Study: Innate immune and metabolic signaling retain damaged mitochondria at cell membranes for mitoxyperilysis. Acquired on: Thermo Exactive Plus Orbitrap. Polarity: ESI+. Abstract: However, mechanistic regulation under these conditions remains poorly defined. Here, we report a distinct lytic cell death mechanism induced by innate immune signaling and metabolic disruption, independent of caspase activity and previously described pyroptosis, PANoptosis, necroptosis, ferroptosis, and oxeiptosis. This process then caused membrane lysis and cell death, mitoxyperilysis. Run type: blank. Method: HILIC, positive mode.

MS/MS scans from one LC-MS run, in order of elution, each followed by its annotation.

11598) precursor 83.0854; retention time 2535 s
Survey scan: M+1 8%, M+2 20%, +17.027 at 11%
{"ions": [[53.003, 3], [53.039, 4, "C4H5+ loss of C2H6"], [55.055, 100, "C4H7+ loss of C2H4"], [83.086, 8, "precursor"]]}
Interpretation: Ion formula C6H11+; adduct and structure open.

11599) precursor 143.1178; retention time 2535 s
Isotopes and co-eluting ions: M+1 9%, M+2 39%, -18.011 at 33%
{"ions": [[55.054, 2, "C4H7+ loss of C3H8N2O"], [57.070, 1], [58.073, 1], [59.049, 1], [59.061, 4, "C2H7N2+ loss of C5H8O"], [69.070, 1], [71.060, 6, "C3H7N2+ loss of C4H8O"], [81.070, 1], [83.085, 2, "C6H11+ loss of CH4N2O"], [84.081, 3, "C5H10N+ loss of C2H5NO"], [85.065, 1], [96.081, 4, "C6H10N+ loss of CH5NO"], [97.065, 1], [97.101, 3], [102.091, 2, "C5H12NO+ loss of C2H3N"], [109.101, 1], [125.107, 22, "C7H13N2+ loss of H2O"], [143.118, 100, "precursor"]]}
Interpretation: Ion formula C7H15N2O+; adduct and structure open.

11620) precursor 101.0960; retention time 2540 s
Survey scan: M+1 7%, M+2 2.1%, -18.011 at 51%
{"ions": [[53.003, 6], [55.055, 26, "C4H7+ loss of C2H6O"], [57.070, 100, "C4H9+ loss of C2H4O"], [59.049, 5, "C3H7O+ loss of C3H6"], [60.045, 7]]}
Interpretation: C6H13O+; most likely C6H12O as [M+H]+. No structure assigned.
Chance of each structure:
- n-Butyl vinyl ether, C=COCCCC as [M+H]+ 16%
- 2-Butoxyethanol, CCCCOCCO as [M+H-H2O]+ 4%
- 1-ethenoxy-2-methylpropane, C=COCC(C)C as [M+H]+ 4%
- 3-methylpentanal, CCC(C)CC=O as [M+H]+ 3%
- 3,3-Dimethylbutyraldehyde, CC(C)(C)CC=O as [M+H]+ 3%
- not listed 70%

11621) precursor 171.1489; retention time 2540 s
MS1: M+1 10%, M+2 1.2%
{"ions": [[55.055, 5, "C4H7+"], [72.044, 58, "C3H6NO+ loss of C6H13N"], [83.086, 18, "C6H11+ loss of C3H8N2O"], [89.071, 87, "C3H9N2O+ loss of C6H10"], [111.092, 2], [112.095, 5], [171.149, 100, "precursor"]]}
Interpretation: C9H19N2O+; most likely C9H18N2O as [M+H]+. No structure assigned.
Chance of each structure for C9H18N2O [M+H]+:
- 3-Cyclohexyl-1,1-dimethylurea, CN(C)C(=O)NC1CCCCC1 28%
- not listed 72%

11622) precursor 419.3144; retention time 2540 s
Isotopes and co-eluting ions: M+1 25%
{"ions": [[57.070, 54, "C4H9+"], [71.086, 100, "C5H11+"], [85.101, 52, "C6H13+"], [149.023, 95, "C8H5O3+"]]}
Interpretation: The ion is best explained as C26H43O4+.

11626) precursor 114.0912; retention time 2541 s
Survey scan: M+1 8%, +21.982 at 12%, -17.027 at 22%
{"ions": [[55.055, 1, "C4H7+ loss of C2H5NO"], [58.065, 1, "C3H8N+ loss of C3H4O"], [69.070, 4, "C5H9+ loss of CH3NO"], [70.029, 1, "C3H4NO+ loss of C3H8"], [70.065, 2, "C4H8N+ loss of C2H4O"], [72.081, 7, "C4H10N+ loss of C2H2O"], [72.937, 2], [79.054, 4, "C6H7+ loss of H2O + NH3"], [86.060, 2, "C4H8NO+ loss of C2H4"], [86.096, 1, "C5H12N+ loss of CO"], [90.948, 2], [96.081, 4, "C6H10N+ loss of H2O"], [97.065, 1, "C6H9O+ loss of NH3"], [97.084, 1], [114.091, 100, "precursor"]]}
Interpretation: Ion formula C6H12NO+; adduct and structure open.

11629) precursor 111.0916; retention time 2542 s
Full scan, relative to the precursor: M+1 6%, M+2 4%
{"ions": [[55.018, 2], [55.055, 3, "C4H7+ loss of C2H4N2"], [68.050, 5, "C4H6N+ loss of C2H5N"], [68.997, 9], [69.070, 6, "C5H9+ loss of CH2N2"], [70.065, 13, "C4H8N+ loss of C2H3N"], [83.085, 1], [93.070, 2], [96.068, 1], [111.092, 100, "precursor"]]}
Interpretation: Ion formula C6H11N2+; adduct and structure open.

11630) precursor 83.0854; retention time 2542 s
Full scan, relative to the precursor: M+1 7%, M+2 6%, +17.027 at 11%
{"ions": [[53.003, 4], [53.039, 4], [55.055, 100, "C4H7+ loss of C2H4"], [83.086, 9, "precursor"]]}
Interpretation: Ion formula C6H11+; adduct and structure open.

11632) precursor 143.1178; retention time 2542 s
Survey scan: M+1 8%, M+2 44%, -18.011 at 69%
{"ions": [[55.055, 3, "C4H7+ loss of C3H8N2O"], [57.070, 1], [58.073, 1], [59.061, 4, "C2H7N2+ loss of C5H8O"], [69.070, 1], [71.060, 6, "C3H7N2+ loss of C4H8O"], [83.085, 2, "C6H11+ loss of CH4N2O"], [84.081, 4, "C5H10N+ loss of C2H5NO"], [85.065, 1], [96.081, 3, "C6H10N+ loss of CH5NO"], [97.065, 1], [97.101, 2], [102.091, 2, "C5H12NO+ loss of C2H3N"], [109.101, 1], [125.107, 24, "C7H13N2+ loss of H2O"], [143.118, 100, "precursor"]]}
Interpretation: Ion formula C7H15N2O+; adduct and structure open.

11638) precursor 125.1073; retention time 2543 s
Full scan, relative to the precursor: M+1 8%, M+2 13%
{"ions": [[55.055, 2, "C4H7+ loss of C3H6N2"], [57.070, 1, "C4H9+ loss of C3H4N2"], [69.045, 3, "C3H5N2+ loss of C4H8"], [69.070, 1, "C5H9+ loss of C2H4N2"], [79.054, 1, "C6H7+ loss of CH6N2"], [81.070, 1, "C6H9+ loss of CH4N2"], [84.081, 2, "C5H10N+ loss of C2H3N"], [96.081, 2, "C6H10N+ loss of CH3N"], [97.065, 1], [107.086, 1], [110.084, 2], [125.107, 100, "precursor"]]}
Interpretation: Ion formula C7H13N2+; adduct and structure open.

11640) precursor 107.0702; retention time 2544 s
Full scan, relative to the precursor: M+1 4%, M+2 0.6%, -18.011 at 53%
{"ions": [[63.044, 5, "C2H7O2+ loss of C2H4O"], [82.013, 3], [89.060, 100, "C4H9O2+ loss of H2O"], [100.916, 3], [103.907, 3], [107.070, 4, "precursor"]]}
Interpretation: Ion formula C4H11O3+; adduct and structure open.
Chance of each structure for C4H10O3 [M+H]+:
- Diethylene glycol, OCCOCCO 11%
- 1,2,4-Butanetriol, OCCC(O)CO 8%
- 3-methoxypropane-1,2-diol, COCC(O)CO 3%
- not listed 78%

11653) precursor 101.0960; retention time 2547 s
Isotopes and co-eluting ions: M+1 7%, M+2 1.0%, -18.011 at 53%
{"ions": [[53.003, 6], [55.055, 26, "C4H7+ loss of C2H6O"], [57.070, 100, "C4H9+ loss of C2H4O"], [59.049, 5, "C3H7O+ loss of C3H6"], [59.061, 3], [60.045, 7]]}
Interpretation: C6H13O+; most likely C6H12O as [M+H]+. No structure assigned. Likely class: Organooxygen compounds.
Chance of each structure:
- n-Butyl vinyl ether, C=COCCCC as [M+H]+ 16%
- 2-Butoxyethanol, CCCCOCCO as [M+H-H2O]+ 4%
- 1-ethenoxy-2-methylpropane, C=COCC(C)C as [M+H]+ 4%
- 3-methylpentanal, CCC(C)CC=O as [M+H]+ 3%
- 3,3-Dimethylbutyraldehyde, CC(C)(C)CC=O as [M+H]+ 3%
- not listed 70%
